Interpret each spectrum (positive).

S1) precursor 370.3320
Top (>70%): m/z 106.0858 [C4H12NO2+] 370.3320 [precursor]
Mid (10-30%): m/z 88.0742 115.0480 309.2780 [C20H37O2+ loss of C2H7NO] 327.2963
Low (<10%): m/z 89.0824 138.9837 182.0616 331.0242
Interpretation: The ion is C22H44NO3+. RT 6.6 min.

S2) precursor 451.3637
Top (>70%): m/z 89.0598 133.0861 177.1127
High (30-70%): m/z 283.1735 [C12H27O7+ loss of C12H24] 451.3618 [precursor]
Mid (10-30%): m/z 169.1965 213.2237 221.1364 257.2477 [C16H33O2+ loss of C8H18O5]
Low (<10%): m/z 85.1004 [C6H13+]
Interpretation: C24H51O7+; most likely C24H50O7 as [M+H]+. No structure assigned. Class: Organooxygen compounds. RT 6.4 min.
Ranked candidates for C24H50O7 [M+H]+: 46% Hexaethylene glycol monododecyl ether, CCCCCCCCCCCCOCCOCCOCCOCCOCCOCCO; 54% other

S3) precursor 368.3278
Top (>70%): m/z 130.0977 [C5H12N3O+] 368.3270 [precursor]
High (30-70%): m/z 113.0709 [C5H9N2O+]
Low (<10%): m/z 114.0729 131.0992 282.2784 [C18H36NO+ loss of C3H6N2O]
Interpretation: C21H42N3O2+; most likely C21H41N3O2 as [M+H]+. No structure assigned. RT 6.5 min.
Ranked candidates for C21H41N3O2 [M+H]+: 24% CCCCCCCCCCCCCCCC(=O)NCCN1CCNC1=O (in silico); 76% other

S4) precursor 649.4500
Top (>70%): m/z 649.4487 [precursor]
Low (<10%): m/z 133.0864 [C6H13O3+] 221.1360
Interpretation: C32H66NaO11+; most likely C32H66O11 as [M+Na]+. No structure assigned. Class: Organooxygen compounds. Another ion of the same compound would help confirm this. RT 6.4 min.

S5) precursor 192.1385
Top (>70%): m/z 192.1384 [precursor]
High (30-70%): m/z 119.0483 [C8H7O+ loss of C4H11N]
Low (<10%): m/z 91.0564 116.9966 159.0899 168.9780 175.0318
Interpretation: The ion is C12H18NO+. Class: Benzene and substituted derivatives. RT 4.0 min.
